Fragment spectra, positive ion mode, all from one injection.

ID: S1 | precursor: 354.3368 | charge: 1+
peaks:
  354.3367 / 100 "C22H44NO2+ precursor"
  97.1017 / 41 "C7H13+"
  319.2999 / 36
  111.1171 / 34 "C8H15+"
  83.0863 / 32 "C6H11+"
  109.1016 / 20 "C8H13+"
  69.0707 / 20 "C5H9+"
  71.0863 / 16 "C5H11+"
  95.0860 / 15 "C7H11+"
  337.3096 / 15
  57.0707 / 13 "C4H9+"
  81.0706 / 12 "C6H9+"
  336.3273 / 12 "C22H42NO+"
  155.1431 / 11 "C10H19O+"
  301.2879 / 11
  123.1169 / 11 "C9H15+"
  125.1325 / 10 "C9H17+"
  85.1020 / 10 "C6H13+"
  125.0959 / 9 "C8H13O+"
  55.0550 / 8 "C4H7+"
  137.1329 / 7 "C10H17+"
  191.1812 / 7 "C14H23+"
Interpretation: Ion formula C22H44NO2+; adduct and structure open. Estimated probability 1.00. tR 529 s.

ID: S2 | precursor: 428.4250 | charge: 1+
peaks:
  81.0705 / 100 "C6H9+"
  95.0860 / 60 "C7H11+"
  109.1015 / 46 "C8H13+"
  137.1325 / 41 "C10H17+"
  69.0707 / 34 "C5H9+"
  123.1171 / 32 "C9H15+"
  149.1327 / 27 "C11H17+"
  428.4253 / 23 "C30H54N+ precursor"
  135.1169 / 20 "C10H15+"
  83.0862 / 18 "C6H11+"
  121.1014 / 16 "C9H13+"
  163.1483 / 15 "C12H19+"
  177.1638 / 13 "C13H21+"
  97.1018 / 12 "C7H13+"
  107.0859 / 11 "C8H11+"
  411.3985 / 10
  111.1172 / 9 "C8H15+"
  191.1797 / 9 "C14H23+"
  151.1482 / 7 "C11H19+"
  261.2580 / 6 "C19H33+"
  67.0550 / 6 "C5H7+"
  205.1948 / 5
Interpretation: Ion formula C30H54N+; adduct and structure open. Estimated probability 0.99. tR 1482 s.

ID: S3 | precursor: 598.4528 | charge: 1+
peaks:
  57.0344 / 100 "C3H5O+"
  157.1224 / 84 "C9H17O2+"
  99.0809 / 40 "C6H11O+"
  59.0500 / 34 "C3H7O+"
  598.4535 / 29 "C30H64NO10+ precursor"
  115.0752 / 21 "C6H11O2+"
  117.0917 / 19 "C6H13O2+"
  581.4269 / 15 "C30H61O10+"
  215.1639 / 14
  175.1326 / 12
  101.0966 / 10 "C6H13O+"
  233.1752 / 8 "C12H25O4+"
  443.1196 / 5
  325.6974 / 5
  331.8557 / 4
  302.1703 / 4
  117.0984 / 4
  140.8442 / 4
  70.9701 / 4
  276.2606 / 4
  325.2610 / 4
  110.8603 / 4
Interpretation: Ion C30H64NO10+, likely [M+NH4]+ of C30H60O10; structure open. Estimated probability 0.95. tR 212 s.
Ranked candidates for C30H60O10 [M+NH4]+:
- 0.08 C=CCOCC(C)OCC(C)OCC(C)OCC(C)OCC(C)OCC(C)OCC(C)OCC(C)OCC(C)O (in silico)
- 0.08 C=CCOC(C)COC(C)COC(C)COC(C)COC(C)COC(C)COC(C)COC(C)COC(C)CO (in silico)
- 0.84 something else

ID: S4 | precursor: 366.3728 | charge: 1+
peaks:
  366.3729 / 100 "C24H48NO+ precursor"
  349.3477 / 21 "C24H45O+"
  83.0860 / 11 "C6H11+"
  111.1173 / 11 "C8H15+"
  97.1016 / 9 "C7H13+"
  69.0707 / 9 "C5H9+"
  331.3363 / 9
  149.1331 / 8 "C11H17+"
  325.7917 / 8
  325.9307 / 8
  135.1172 / 7 "C10H15+"
  57.0709 / 7 "C4H9+"
  222.1343 / 7
  110.8693 / 6
  153.0720 / 6
  112.8974 / 6
  123.1170 / 6 "C9H15+"
  128.8536 / 6
  57.9520 / 5
Interpretation: Ion formula C24H48NO+; adduct and structure open. Estimated probability 0.98. tR 702 s.

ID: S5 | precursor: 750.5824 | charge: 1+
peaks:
  81.0706 / 100 "C6H9+"
  715.5432 / 61
  95.0860 / 60 "C7H11+"
  239.1059 / 53
  109.1014 / 42 "C8H13+"
  149.1324 / 39 "C11H17+"
  121.1013 / 36 "C9H13+"
  135.1169 / 34 "C10H15+"
  187.0760 / 32 "C12H11O2+"
  251.1074 / 29 "C17H15O2+"
  123.1168 / 29 "C9H15+"
  107.0858 / 28 "C8H11+"
  265.1220 / 27
  137.1325 / 24 "C10H17+"
  69.0706 / 22 "C5H9+"
  163.1479 / 18
  161.1322 / 17
  133.1010 / 14 "C10H13+"
  175.1480 / 14 "C13H19+"
  203.1806 / 12 "C15H23+"
  147.1171 / 12 "C11H15+"
  93.0702 / 11 "C7H9+"
Interpretation: Ion C51H76NO3+, likely [M+NH4]+ of C51H72O3; structure open. Likely class: Prenol lipids. Estimated probability 0.92. tR 1583 s.

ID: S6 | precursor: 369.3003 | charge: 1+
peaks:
  369.3004 / 100 "C22H41O4+ precursor"
  57.0707 / 14 "C4H9+"
  71.0864 / 12 "C5H11+"
  95.0860 / 8 "C7H11+"
  219.8781 / 7
  81.0706 / 7 "C6H9+"
  97.1017 / 7 "C7H13+"
  83.0859 / 6 "C6H11+"
  85.1017 / 6 "C6H13+"
  148.0724 / 6
  277.0243 / 6
  51.0171 / 5
  110.9166 / 5
  75.9088 / 5
Interpretation: Ion formula C22H41O4+; adduct and structure open. Estimated probability 0.96. tR 436 s.
Ranked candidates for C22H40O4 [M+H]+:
- 0.10 [(3S)-2-oxooxolan-3-yl] octadecanoate, CCCCCCCCCCCCCCCCCC(=O)OC1CCOC1=O
- 0.90 something else

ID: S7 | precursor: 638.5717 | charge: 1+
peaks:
  341.3048 / 100
  337.2734 / 86
  603.5350 / 67
  81.0707 / 10 "C6H9+"
  175.1490 / 8 "C13H19+"
  109.1015 / 8 "C8H13+"
  95.0858 / 8 "C7H11+"
  83.0862 / 6 "C6H11+"
  323.0640 / 5
  86.9726 / 5
  197.1486 / 5
  70.8956 / 5
  590.5639 / 5
  71.0860 / 5 "C5H11+"
  55.0551 / 4
Interpretation: DG 18:0_18:2, C39H72O5, [M+NH4]+; diacylglycerol by its class-specific fragments. tR 1504 s.

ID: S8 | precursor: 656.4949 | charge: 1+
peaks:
  57.0344 / 100 "C3H5O+"
  157.1223 / 81 "C9H17O2+"
  656.4954 / 45 "C33H70NO11+ precursor"
  99.0811 / 42 "C6H11O+"
  59.0500 / 37 "C3H7O+"
  117.0912 / 19 "C6H13O2+"
  115.0755 / 14 "C6H11O2+"
  215.1651 / 12 "C12H23O3+"
  175.1329 / 11 "C9H19O3+"
  81.0710 / 8 "C6H9+"
  101.0964 / 8 "C6H13O+"
  639.4692 / 7 "C33H67O11+"
  438.7029 / 6
  510.2458 / 6
  544.3693 / 6
  613.0381 / 6
  64.9894 / 5
  150.9164 / 5
  53.9432 / 4
Interpretation: Ion C33H70NO11+, likely [M+NH4]+ of C33H66O11; structure open. Likely class: Organooxygen compounds. Estimated probability 0.95. tR 232 s.
Ranked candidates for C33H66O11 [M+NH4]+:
- 0.10 C=CCOCC(C)OCC(C)OCC(C)OCC(C)OCC(C)OCC(C)OCC(C)OCC(C)OCC(C)OCC(C)O (in silico)
- 0.08 C=CCOC(C)COC(C)COC(C)COC(C)COC(C)COC(C)COC(C)COC(C)COC(C)COC(C)CO (in silico)
- 0.03 CCC(C)(C)C(=O)OCC(C)OCC(C)OCC(C)OCC(C)OCC(C)OCC(C)OCC(C)OCC(C)OCC(C)O
- 0.03 C=CCOCCCOCCCOCCCOCCCOCCCOCCCOCCCOCCCOCCCOCC(C)O
- 0.76 something else

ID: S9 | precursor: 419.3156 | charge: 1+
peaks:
  149.0234 / 100 "C8H5O3+"
  71.0863 / 83 "C5H11+"
  85.1017 / 54 "C6H13+"
  57.0708 / 35 "C4H9+"
  127.1483 / 16 "C9H19+"
  293.1746 / 5
  167.0333 / 4
  275.1646 / 3 "C17H23O3+"
  107.0497 / 2
  325.9554 / 2
Interpretation: Neutral formula C26H42O4 ([M+H]+); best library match Bis(3,5,5-trimethylhexyl) phthalate, SMILES CC(CCOC(=O)c1ccccc1C(=O)OCCC(C)CC(C)(C)C)CC(C)(C)C. Could also be Maxacalcitol (C=C1C(=CC=C2CCCC3(C)C2CCC3C(C)OCCC(C)(C)O)CC(O)CC1O). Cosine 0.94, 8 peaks. tR 812 s.

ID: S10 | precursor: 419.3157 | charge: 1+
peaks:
  107.0495 / 100 "C7H7O+"
  71.0863 / 57 "C5H11+"
  85.1017 / 46 "C6H13+"
  149.0596 / 38 "C9H9O2+"
  149.0235 / 37 "C8H5O3+"
  57.0708 / 27 "C4H9+"
  167.0702 / 9 "C9H11O3+"
  197.1289 / 8
  168.8651 / 6
  221.9523 / 6
  110.9002 / 6
  79.9190 / 6
  75.0996 / 5
  70.9329 / 5
Interpretation: Ion C26H43O4+, likely [M+H]+ of C26H42O4; structure open. Estimated probability 0.96. tR 1115 s.

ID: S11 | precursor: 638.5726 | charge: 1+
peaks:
  603.5345 / 100
  341.3046 / 32
  337.2732 / 20
  339.2894 / 9
  95.0859 / 7 "C7H11+"
  57.0708 / 6 "C4H9+"
  81.0706 / 5 "C6H9+"
  123.1172 / 5 "C9H15+"
  263.2364 / 4
  69.0705 / 4
  245.2279 / 4
  252.0694 / 3
  119.0857 / 3
  538.0033 / 3
  197.2242 / 3
  422.8947 / 3
  326.0931 / 3
  66.9349 / 2
Interpretation: Fragments are those of a diacylglycerol. Mass fits DG 36:2, C39H72O5, as [M+NH4]+. tR 1483 s.

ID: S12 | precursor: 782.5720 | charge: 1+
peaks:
  201.0547 / 100 "C12H9O3+"
  81.0706 / 57 "C6H9+"
  109.1017 / 36 "C8H13+"
  95.0862 / 33 "C7H11+"
  149.1324 / 26 "C11H17+"
  121.1016 / 26 "C9H13+"
  137.1325 / 22 "C10H17+"
  123.1169 / 20 "C9H15+"
  147.1173 / 20 "C11H15+"
  163.1485 / 17 "C12H19+"
  135.1168 / 16 "C10H15+"
  69.0707 / 16 "C5H9+"
  107.0858 / 13 "C8H11+"
  161.1325 / 11 "C12H17+"
  133.1009 / 10 "C10H13+"
  93.0705 / 10 "C7H9+"
  638.7233 / 9
  119.0862 / 9 "C9H11+"
  159.1168 / 8 "C12H15+"
  211.0759 / 8 "C14H11O2+"
  712.6819 / 8
  583.7814 / 8
Interpretation: Ion C51H76NO5+, likely [M+NH4]+ of C51H72O5; structure open. Likely class: Prenol lipids. Estimated probability 0.90. tR 1186 s.

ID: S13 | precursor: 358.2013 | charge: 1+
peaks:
  191.1067 / 100 "C12H15O2+"
  358.2018 / 26 "C21H28NO4+ precursor"
  161.0961 / 18 "C11H13O+"
  135.0806 / 5 "C9H11O+"
  197.1260 / 3
Interpretation: Best structure, with high confidence: Bisphenol A diglycidyl ether, CC(C)(c1ccc(OCC2CO2)cc1)c1ccc(OCC2CO2)cc1 (C21H24O4, [M+NH4]+). Likely class: Benzene and substituted derivatives. Estimated probability 0.90. tR 164 s.
Ranked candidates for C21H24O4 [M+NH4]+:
- 0.90 Bisphenol A diglycidyl ether, CC(C)(c1ccc(OCC2CO2)cc1)c1ccc(OCC2CO2)cc1
- 0.10 something else

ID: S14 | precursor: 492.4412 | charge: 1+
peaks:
  149.0597 / 100 "C9H9O2+"
  107.0495 / 85 "C7H7O+"
  167.0705 / 48 "C9H11O3+"
  419.3531 / 31 "C27H47O3+"
  461.7674 / 7
  325.3258 / 7
  163.1111 / 7
  192.0837 / 6
  131.9975 / 6
  178.0550 / 6
  110.9313 / 6
  325.2854 / 6
  87.8787 / 6
  300.1766 / 5
  117.1286 / 5 "C7H17O+"
  104.1238 / 5
  97.9532 / 5
  74.9756 / 5
  96.0395 / 5
Interpretation: Ion formula C31H58NO3+; adduct and structure open. This ion alone may not settle the call. Estimated probability 0.97. tR 1483 s.

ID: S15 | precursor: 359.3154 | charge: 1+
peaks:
  341.3047 / 100
  71.0863 / 44 "C5H11+"
  57.0708 / 41 "C4H9+"
  267.2683 / 38
  95.0861 / 34 "C7H11+"
  85.1019 / 30 "C6H13+"
  97.1015 / 27 "C7H13+"
  83.0863 / 19 "C6H11+"
  81.0704 / 18 "C6H9+"
  109.1015 / 18 "C8H13+"
  111.1172 / 14 "C8H15+"
  123.1171 / 11 "C9H15+"
  137.1325 / 10 "C10H17+"
  285.2781 / 10
  67.0550 / 10 "C5H7+"
  69.0707 / 7 "C5H9+"
  125.1325 / 6 "C9H17+"
  57.0342 / 5 "C3H5O+"
  290.9739 / 5
  322.2789 / 5
  267.0240 / 4
  316.9554 / 4
Interpretation: [M+H]+ of MG 18:0, C21H42O4; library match, given at the level the spectrum supports. Belongs to monoacylglycerol. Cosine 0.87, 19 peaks. tR 580 s.

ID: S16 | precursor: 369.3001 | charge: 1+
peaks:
  369.3002 / 100 "C22H41O4+ precursor"
  57.0707 / 14 "C4H9+"
  71.0863 / 13 "C5H11+"
  109.1014 / 9 "C8H13+"
  85.1017 / 7 "C6H13+"
  95.0862 / 6 "C7H11+"
  81.0704 / 6 "C6H9+"
  122.1201 / 5
  97.1015 / 4 "C7H13+"
  69.0706 / 4 "C5H9+"
  354.9271 / 4
  216.8107 / 4
  164.1471 / 4
  131.9440 / 4
  101.9113 / 3
  70.9477 / 3
Interpretation: Ion formula C22H41O4+; adduct and structure open. Estimated probability 0.96. tR 505 s.
Ranked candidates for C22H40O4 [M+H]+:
- 0.10 [(3S)-2-oxooxolan-3-yl] octadecanoate, CCCCCCCCCCCCCCCCCC(=O)OC1CCOC1=O
- 0.90 something else

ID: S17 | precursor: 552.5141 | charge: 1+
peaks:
  81.0705 / 100 "C6H9+"
  95.0860 / 62 "C7H11+"
  109.1016 / 57 "C8H13+"
  121.1013 / 53 "C9H13+"
  123.1171 / 46 "C9H15+"
  149.1326 / 43 "C11H17+"
  163.1480 / 40 "C12H19+"
  137.1322 / 34 "C10H17+"
  135.1170 / 33 "C10H15+"
  107.0859 / 31 "C8H11+"
  161.1328 / 30 "C12H17+"
  69.0708 / 27 "C5H9+"
  189.1641 / 23 "C14H21+"
  147.1169 / 18 "C11H15+"
  93.0703 / 18 "C7H9+"
  203.1790 / 16
  175.1483 / 15 "C13H19+"
  119.0855 / 15 "C9H11+"
  83.0861 / 14 "C6H11+"
  552.5090 / 14
  191.1792 / 13
  231.2106 / 13
Interpretation: Ion formula C38H66NO+; adduct and structure open. Likely class: Prenol lipids. Estimated probability 0.92. tR 1367 s.

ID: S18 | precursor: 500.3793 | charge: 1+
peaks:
  59.0500 / 100 "C3H7O+"
  117.0912 / 72 "C6H13O2+"
  483.3535 / 32 "C24H51O9+"
  175.1324 / 25
  426.7984 / 17
  233.1749 / 13 "C12H25O4+"
  57.0344 / 9 "C3H5O+"
  291.2179 / 6
  325.8868 / 5
  336.8020 / 5
  101.0965 / 5 "C6H13O+"
  487.8071 / 5
  247.2924 / 5
  277.7433 / 4
  175.1198 / 4
Interpretation: PPG (8), CC(O)COC(C)COC(C)COC(C)COC(C)COC(C)COC(C)COC(C)CO or a close isomer (C24H50O9, [M+NH4]+). Likely class: Organooxygen compounds. Estimated probability 0.95. tR 149 s.
Ranked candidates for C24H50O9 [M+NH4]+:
- 0.50 PPG (8), CC(O)COC(C)COC(C)COC(C)COC(C)COC(C)COC(C)COC(C)CO
- 0.06 CC(O)COC(C)COC(C)COC(C)COCC(C)OCC(C)OCC(C)OCC(C)O
- 0.44 something else

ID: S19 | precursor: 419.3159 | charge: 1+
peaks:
  107.0496 / 100 "C7H7O+"
  71.0864 / 79 "C5H11+"
  149.0235 / 49 "C8H5O3+"
  85.1018 / 41 "C6H13+"
  57.0708 / 40 "C4H9+"
  149.0598 / 27 "C9H9O2+"
  102.0317 / 8
  167.0707 / 8 "C9H11O3+"
  265.8460 / 8
  70.9820 / 8
  405.0038 / 8
  249.2737 / 7
Interpretation: Ion C26H43O4+, likely [M+H]+ of C26H42O4; structure open. Estimated probability 0.96. tR 1283 s.

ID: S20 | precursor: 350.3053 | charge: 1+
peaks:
  350.3049 / 100 "C22H40NO2+ precursor"
  88.0762 / 65 "C4H10NO+"
  95.0860 / 6 "C7H11+"
  114.0552 / 4
  309.9429 / 4
  81.0705 / 4 "C6H9+"
  86.0606 / 3
  97.1013 / 3 "C7H13+"
  93.0708 / 3 "C7H9+"
  170.1176 / 2
  69.0707 / 2 "C5H9+"
  184.1324 / 2
  326.0576 / 2
  109.1014 / 2 "C8H13+"
  226.1816 / 2
  55.0550 / 2 "C4H7+"
  196.9857 / 2
  67.0549 / 2 "C5H7+"
  97.0655 / 2 "C6H9O+"
  110.8626 / 2
Interpretation: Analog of NAE 18:2; mass difference +26.0157, +C2H2. So [M+H]+ of C22H39NO2. The link is tentative. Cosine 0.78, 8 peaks. tR 546 s.

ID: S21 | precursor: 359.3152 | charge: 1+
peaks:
  341.3050 / 100
  71.0863 / 40 "C5H11+"
  57.0708 / 39 "C4H9+"
  267.2681 / 38
  95.0860 / 32 "C7H11+"
  85.1018 / 28 "C6H13+"
  97.1016 / 22 "C7H13+"
  109.1015 / 22 "C8H13+"
  81.0705 / 17 "C6H9+"
  83.0861 / 17 "C6H11+"
  123.1171 / 11 "C9H15+"
  111.1173 / 10 "C8H15+"
  285.2786 / 10
  69.0706 / 8 "C5H9+"
  67.0550 / 7 "C5H7+"
  137.1327 / 6 "C10H17+"
  99.1175 / 6 "C7H15+"
  249.2569 / 4
  57.0343 / 4 "C3H5O+"
  75.0449 / 4 "C3H7O2+"
  125.1327 / 3 "C9H17+"
  151.1483 / 2 "C11H19+"
Interpretation: MG 18:0, C21H42O4, [M+H]+ (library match). Belongs to monoacylglycerol. tR 704 s.

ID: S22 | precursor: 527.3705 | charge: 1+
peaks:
  173.0211 / 100 "C3H10O6P+"
  98.9847 / 55 "H4O4P+"
  527.3696 / 44 "C26H56O8P+ precursor"
  71.0863 / 42 "C5H11+"
  57.0708 / 35 "C4H9+"
  85.1019 / 34 "C6H13+"
  247.0575 / 7
  426.7990 / 7
  325.8072 / 6
  249.2173 / 6
  111.1169 / 5 "C8H15+"
  97.1018 / 5 "C7H13+"
  113.1330 / 5 "C8H17+"
  75.0452 / 5 "C3H7O2+"
  196.9885 / 5
  443.5175 / 5
  99.1174 / 4 "C7H15+"
  155.0113 / 4 "C3H8O5P+"
  100.0480 / 4
  62.9328 / 3
Interpretation: Ion C26H56O8P+, likely [M+H]+ of C26H55O8P; structure open. Estimated probability 0.98. tR 1344 s.

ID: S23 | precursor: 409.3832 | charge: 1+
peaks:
  409.3836 / 100 "C30H49+ precursor"
  95.0861 / 20 "C7H11+"
  81.0704 / 17 "C6H9+"
  109.1015 / 13 "C8H13+"
  137.1323 / 11 "C10H17+"
  149.1323 / 11 "C11H17+"
  135.1169 / 10 "C10H15+"
  163.1480 / 9 "C12H19+"
  123.1171 / 9 "C9H15+"
  121.1012 / 9 "C9H13+"
  69.0706 / 9 "C5H9+"
  107.0857 / 8 "C8H11+"
  231.2108 / 7
  217.1949 / 6
  133.1013 / 6 "C10H13+"
  189.1636 / 5
  203.1798 / 5 "C15H23+"
  215.1796 / 5 "C16H23+"
  97.1013 / 5 "C7H13+"
  161.1320 / 5
  191.1785 / 5
  243.2099 / 5
Interpretation: Ion formula C30H49+; adduct and structure open. Estimated probability 1.00. tR 971 s.

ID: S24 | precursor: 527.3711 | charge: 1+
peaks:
  173.0210 / 100 "C3H10O6P+"
  98.9846 / 72 "H4O4P+"
  527.3718 / 48 "C26H56O8P+ precursor"
  71.0863 / 43 "C5H11+"
  57.0708 / 42 "C4H9+"
  85.1018 / 36 "C6H13+"
  111.1170 / 7 "C8H15+"
  247.0573 / 7
  83.0862 / 7 "C6H11+"
  155.0102 / 5 "C3H8O5P+"
  113.1327 / 5 "C8H17+"
  99.1170 / 5 "C7H15+"
  97.1016 / 5 "C7H13+"
  75.0449 / 4
  125.1326 / 4
  453.3340 / 4
  317.2649 / 3
  426.7995 / 3
  350.4281 / 3
  464.3032 / 3
  337.7536 / 3
  316.7528 / 3
Interpretation: Ion C26H56O8P+, likely [M+H]+ of C26H55O8P; structure open. Estimated probability 0.99. tR 1269 s.

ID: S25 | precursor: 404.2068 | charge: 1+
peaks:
  105.0703 / 100 "C8H9+"
  121.0650 / 40 "C8H9O+"
  387.1799 / 14
  267.1227 / 11
  147.0653 / 10 "C6H11O4+"
  129.0547 / 7 "C6H9O3+"
  69.0342 / 7 "C4H5O+"
  111.0445 / 3
  119.0495 / 3
Interpretation: Ion C22H30NO6+, likely [M+NH4]+ of C22H26O6; structure open. Estimated probability 0.97. tR 139 s.
Ranked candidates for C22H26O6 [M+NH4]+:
- 0.47 Cc1ccc(C2OC3COC(c4ccc(C)cc4)OC3C(C(O)CO)O2)cc1
- 0.09 Cc1ccc(C2OCC(C(O)C(O)C3COC(c4ccc(C)cc4)O3)O2)cc1
- 0.04 Cc1ccccc1C1OC2COC(c3ccccc3C)OC2C(C(O)CO)O1
- 0.03 Cc1ccc(C2OCC(C3OC(c4ccc(C)cc4)OC3C(O)CO)O2)cc1
- 0.37 something else

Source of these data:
Source: Natronolimnobius innermongolicus
Acquired on: Q Exactive
Material: archaeal cells, intact polar lipids
Strain: JCM 12255
Dataset: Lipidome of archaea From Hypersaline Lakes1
